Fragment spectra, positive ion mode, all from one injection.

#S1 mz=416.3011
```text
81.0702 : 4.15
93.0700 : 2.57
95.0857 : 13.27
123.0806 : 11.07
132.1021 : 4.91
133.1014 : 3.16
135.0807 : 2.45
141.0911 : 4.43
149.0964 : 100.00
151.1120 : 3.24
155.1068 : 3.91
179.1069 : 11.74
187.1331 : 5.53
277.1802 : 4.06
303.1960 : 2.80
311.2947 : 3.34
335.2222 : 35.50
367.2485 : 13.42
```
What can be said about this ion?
Ion C22H42NO6+, likely [M+NH4]+ of C22H38O6; structure open. Estimated probability 0.97. RT = 10.4 min.
Assigned peaks: m/z 81.0702 C6H9+; m/z 95.0857 C7H11+; m/z 123.0806 C8H11O+; m/z 141.0911 C8H13O2+; m/z 149.0964 C10H13O+; m/z 179.1069 C11H15O2+; m/z 187.1331 C10H19O3+; m/z 335.2222 C20H31O4+ (C2H11NO2 lost); m/z 367.2485 C21H35O5+ (CH7NO lost)

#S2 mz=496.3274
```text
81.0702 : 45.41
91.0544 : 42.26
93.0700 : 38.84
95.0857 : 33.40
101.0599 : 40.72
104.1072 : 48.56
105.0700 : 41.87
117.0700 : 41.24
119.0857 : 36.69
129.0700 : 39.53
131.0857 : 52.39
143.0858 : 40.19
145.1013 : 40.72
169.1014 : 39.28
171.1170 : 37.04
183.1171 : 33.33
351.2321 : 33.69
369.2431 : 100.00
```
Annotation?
Ion formula probably C27H46NO7+. Estimated probability 0.66. RT = 10.4 min.
Assigned peaks: m/z 81.0702 C6H9+; m/z 91.0544 C7H7+; m/z 93.0700 C7H9+; m/z 95.0857 C7H11+; m/z 101.0599 C5H9O2+; m/z 105.0700 C8H9+; m/z 117.0700 C9H9+; m/z 119.0857 C9H11+; m/z 129.0700 C10H9+; m/z 131.0857 C10H11+; m/z 143.0858 C11H11+; m/z 145.1013 C11H13+; m/z 169.1014 C13H13+; m/z 171.1170 C13H15+; m/z 183.1171 C14H15+; m/z 351.2321 C24H31O2+; m/z 369.2431 C24H33O3+

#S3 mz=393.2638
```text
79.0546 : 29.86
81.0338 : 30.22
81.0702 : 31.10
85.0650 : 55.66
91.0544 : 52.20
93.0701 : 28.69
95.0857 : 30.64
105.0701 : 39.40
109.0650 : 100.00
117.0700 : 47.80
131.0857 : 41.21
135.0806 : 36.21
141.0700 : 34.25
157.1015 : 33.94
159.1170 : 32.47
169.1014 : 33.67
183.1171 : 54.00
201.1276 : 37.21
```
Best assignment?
Composition C23H37O5+; not identified further. Estimated probability 1.00. RT = 10.5 min.
Assigned peaks: m/z 79.0546 C6H7+; m/z 81.0338 C5H5O+; m/z 81.0702 C6H9+; m/z 85.0650 C5H9O+; m/z 91.0544 C7H7+; m/z 93.0701 C7H9+; m/z 95.0857 C7H11+; m/z 105.0701 C8H9+; m/z 109.0650 C7H9O+; m/z 117.0700 C9H9+; m/z 131.0857 C10H11+; m/z 135.0806 C9H11O+; m/z 141.0700 C11H9+; m/z 157.1015 C12H13+; m/z 159.1170 C12H15+; m/z 169.1014 C13H13+; m/z 183.1171 C14H15+; m/z 201.1276 C14H17O+

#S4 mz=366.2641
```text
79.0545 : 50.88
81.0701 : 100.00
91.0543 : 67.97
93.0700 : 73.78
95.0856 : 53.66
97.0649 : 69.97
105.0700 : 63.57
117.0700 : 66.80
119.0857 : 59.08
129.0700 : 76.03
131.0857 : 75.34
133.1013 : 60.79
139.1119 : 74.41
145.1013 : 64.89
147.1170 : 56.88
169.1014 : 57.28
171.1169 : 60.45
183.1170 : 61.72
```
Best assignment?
Composition C21H36NO4+; not identified further. Estimated probability 1.00. RT = 10.3 min.
Assigned peaks: m/z 79.0545 C6H7+; m/z 81.0701 C6H9+; m/z 91.0543 C7H7+; m/z 93.0700 C7H9+; m/z 95.0856 C7H11+; m/z 97.0649 C6H9O+; m/z 105.0700 C8H9+; m/z 117.0700 C9H9+; m/z 119.0857 C9H11+; m/z 129.0700 C10H9+; m/z 131.0857 C10H11+; m/z 133.1013 C10H13+; m/z 139.1119 C9H15O+; m/z 145.1013 C11H13+; m/z 147.1170 C11H15+; m/z 169.1014 C13H13+; m/z 171.1169 C13H15+; m/z 183.1170 C14H15+

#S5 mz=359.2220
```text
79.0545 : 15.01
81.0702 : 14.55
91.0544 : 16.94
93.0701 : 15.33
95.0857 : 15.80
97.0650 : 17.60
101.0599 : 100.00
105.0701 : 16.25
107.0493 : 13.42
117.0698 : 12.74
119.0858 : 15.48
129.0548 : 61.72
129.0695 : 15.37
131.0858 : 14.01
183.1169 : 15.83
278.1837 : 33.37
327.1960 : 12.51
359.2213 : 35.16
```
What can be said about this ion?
Composition C22H31O4+; not identified further. Estimated probability 1.00. RT = 10.4 min.
Assigned peaks: m/z 79.0545 C6H7+; m/z 81.0702 C6H9+; m/z 91.0544 C7H7+; m/z 93.0701 C7H9+; m/z 95.0857 C7H11+; m/z 97.0650 C6H9O+; m/z 101.0599 C5H9O2+; m/z 105.0701 C8H9+; m/z 107.0493 C7H7O+; m/z 117.0698 C9H9+; m/z 119.0858 C9H11+; m/z 129.0548 C6H9O3+; m/z 129.0695 C10H9+; m/z 131.0858 C10H11+; m/z 183.1169 C14H15+; m/z 327.1960 C21H27O3+ (CH4O lost); m/z 359.2213 C22H31O4+ (precursor)

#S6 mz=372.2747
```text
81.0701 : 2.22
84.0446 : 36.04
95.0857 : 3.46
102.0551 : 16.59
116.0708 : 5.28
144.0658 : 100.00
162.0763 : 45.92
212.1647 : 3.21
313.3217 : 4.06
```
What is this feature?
Ion C20H38NO5+, likely [M+H]+ of C20H37NO5; structure open. Class: Carboxylic acids and derivatives. Estimated probability 0.99. RT = 10.4 min.
Candidates for C20H37NO5 [M+H]+, with the chance of each: 5-methoxy-5-oxo-4-(tetradecanoylamino)pentanoic acid, CCCCCCCCCCCCCC(=O)NC(CCC(=O)O)C(=O)OC: 18%; not listed: 82%
Assigned peaks: m/z 84.0446 C4H6NO+; m/z 102.0551 C4H8NO2+; m/z 116.0708 C5H10NO2+; m/z 144.0658 C6H10NO3+; m/z 162.0763 C6H12NO4+

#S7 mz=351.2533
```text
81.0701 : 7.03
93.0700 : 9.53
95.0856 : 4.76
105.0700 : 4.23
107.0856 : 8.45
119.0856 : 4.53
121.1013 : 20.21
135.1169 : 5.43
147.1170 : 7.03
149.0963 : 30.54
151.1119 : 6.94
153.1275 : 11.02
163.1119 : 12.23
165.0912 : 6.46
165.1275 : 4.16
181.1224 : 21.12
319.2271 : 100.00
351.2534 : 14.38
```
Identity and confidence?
Ion C21H35O4+, likely [M+H]+ of C21H34O4; structure open. Estimated probability 0.75. RT = 10.5 min.
Assigned peaks: m/z 81.0701 C6H9+; m/z 93.0700 C7H9+; m/z 95.0856 C7H11+; m/z 105.0700 C8H9+; m/z 107.0856 C8H11+; m/z 119.0856 C9H11+; m/z 121.1013 C9H13+; m/z 135.1169 C10H15+; m/z 147.1170 C11H15+; m/z 149.0963 C10H13O+; m/z 151.1119 C10H15O+; m/z 153.1275 C10H17O+; m/z 163.1119 C11H15O+; m/z 165.0912 C10H13O2+; m/z 165.1275 C11H17O+; m/z 181.1224 C11H17O2+; m/z 319.2271 C20H31O3+ (CH4O lost); m/z 351.2534 C21H35O4+ (precursor)

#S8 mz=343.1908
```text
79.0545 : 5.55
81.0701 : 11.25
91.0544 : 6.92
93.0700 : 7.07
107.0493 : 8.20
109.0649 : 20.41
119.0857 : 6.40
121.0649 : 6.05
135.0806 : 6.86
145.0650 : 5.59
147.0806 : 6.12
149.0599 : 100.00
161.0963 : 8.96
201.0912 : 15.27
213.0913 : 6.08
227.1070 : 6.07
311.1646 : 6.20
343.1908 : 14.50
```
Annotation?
Composition C21H27O4+; not identified further. Estimated probability 1.00. RT = 10.5 min.
Assigned peaks: m/z 79.0545 C6H7+; m/z 81.0701 C6H9+; m/z 91.0544 C7H7+; m/z 93.0700 C7H9+; m/z 107.0493 C7H7O+; m/z 109.0649 C7H9O+; m/z 119.0857 C9H11+; m/z 121.0649 C8H9O+; m/z 135.0806 C9H11O+; m/z 145.0650 C10H9O+; m/z 147.0806 C10H11O+; m/z 149.0599 C9H9O2+; m/z 161.0963 C11H13O+; m/z 201.0912 C13H13O2+; m/z 213.0913 C14H13O2+; m/z 227.1070 C15H15O2+; m/z 311.1646 C20H23O3+ (CH4O lost); m/z 343.1908 C21H27O4+ (precursor)

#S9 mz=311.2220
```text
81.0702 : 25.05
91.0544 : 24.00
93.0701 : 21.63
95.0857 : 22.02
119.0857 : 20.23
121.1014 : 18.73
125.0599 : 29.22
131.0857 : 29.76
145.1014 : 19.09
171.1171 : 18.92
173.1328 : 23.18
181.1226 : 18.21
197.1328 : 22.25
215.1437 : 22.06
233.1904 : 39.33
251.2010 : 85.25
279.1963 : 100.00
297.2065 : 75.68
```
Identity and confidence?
Composition C18H31O4+; not identified further. Estimated probability 1.00. RT = 10.4 min.
Assigned peaks: m/z 81.0702 C6H9+; m/z 91.0544 C7H7+; m/z 93.0701 C7H9+; m/z 95.0857 C7H11+; m/z 119.0857 C9H11+; m/z 121.1014 C9H13+; m/z 125.0599 C7H9O2+; m/z 131.0857 C10H11+; m/z 145.1014 C11H13+; m/z 171.1171 C13H15+; m/z 181.1226 C11H17O2+; m/z 197.1328 C15H17+; m/z 215.1437 C15H19O+ (C3H12O3 lost); m/z 233.1904 C16H25O+ (C2H6O3 lost); m/z 251.2010 C16H27O2+ (C2H4O2 lost); m/z 279.1963 C17H27O3+ (CH4O lost); m/z 297.2065 C17H29O4+ (CH2 lost)

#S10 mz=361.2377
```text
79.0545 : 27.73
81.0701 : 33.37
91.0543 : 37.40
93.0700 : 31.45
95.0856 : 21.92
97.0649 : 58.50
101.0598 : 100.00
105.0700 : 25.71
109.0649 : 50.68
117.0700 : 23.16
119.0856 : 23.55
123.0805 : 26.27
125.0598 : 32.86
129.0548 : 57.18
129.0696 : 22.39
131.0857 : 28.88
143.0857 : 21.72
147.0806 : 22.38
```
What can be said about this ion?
Composition C22H33O4+; not identified further. Estimated probability 1.00. RT = 10.5 min.
Assigned peaks: m/z 79.0545 C6H7+; m/z 81.0701 C6H9+; m/z 91.0543 C7H7+; m/z 93.0700 C7H9+; m/z 95.0856 C7H11+; m/z 97.0649 C6H9O+; m/z 101.0598 C5H9O2+; m/z 105.0700 C8H9+; m/z 109.0649 C7H9O+; m/z 117.0700 C9H9+; m/z 119.0856 C9H11+; m/z 123.0805 C8H11O+; m/z 125.0598 C7H9O2+; m/z 129.0548 C6H9O3+; m/z 129.0696 C10H9+; m/z 131.0857 C10H11+; m/z 143.0857 C11H11+; m/z 147.0806 C10H11O+

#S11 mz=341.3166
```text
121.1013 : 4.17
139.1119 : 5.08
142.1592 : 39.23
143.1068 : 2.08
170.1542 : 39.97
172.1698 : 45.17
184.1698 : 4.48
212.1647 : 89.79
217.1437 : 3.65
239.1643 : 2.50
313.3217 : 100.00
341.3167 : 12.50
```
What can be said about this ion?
Ion C20H41N2O2+, likely [M+H]+ of C20H40N2O2; structure open. Estimated probability 0.99. RT = 10.5 min.
Assigned peaks: m/z 121.1013 C9H13+; m/z 139.1119 C9H15O+; m/z 142.1592 C9H20N+; m/z 170.1542 C10H20NO+; m/z 172.1698 C10H22NO+; m/z 184.1698 C11H22NO+; m/z 212.1647 C12H22NO2+; m/z 313.3217 C19H41N2O+ (CO lost); m/z 341.3167 C20H41N2O2+ (precursor)

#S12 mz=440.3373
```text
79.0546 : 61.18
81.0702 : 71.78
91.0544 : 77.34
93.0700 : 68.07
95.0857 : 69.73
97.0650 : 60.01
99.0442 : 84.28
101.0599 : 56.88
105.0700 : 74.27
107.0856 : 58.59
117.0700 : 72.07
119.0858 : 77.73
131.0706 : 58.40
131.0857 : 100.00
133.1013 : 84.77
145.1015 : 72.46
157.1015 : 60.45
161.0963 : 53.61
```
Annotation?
Ion C25H46NO5+, likely [M+NH4]+ of C25H42O5; structure open. Estimated probability 0.86. RT = 10.5 min.
Assigned peaks: m/z 79.0546 C6H7+; m/z 81.0702 C6H9+; m/z 91.0544 C7H7+; m/z 93.0700 C7H9+; m/z 95.0857 C7H11+; m/z 97.0650 C6H9O+; m/z 99.0442 C5H7O2+; m/z 101.0599 C5H9O2+; m/z 105.0700 C8H9+; m/z 107.0856 C8H11+; m/z 117.0700 C9H9+; m/z 119.0858 C9H11+; m/z 131.0706 C6H11O3+; m/z 131.0857 C10H11+; m/z 133.1013 C10H13+; m/z 145.1015 C11H13+; m/z 157.1015 C12H13+; m/z 161.0963 C11H13O+

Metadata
Source given for the study: Ocean Environmental Samples
Mass spectrometer: Q Exactive
Run details: method: Q Exactive
Data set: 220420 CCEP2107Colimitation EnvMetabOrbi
Tags: Ocean
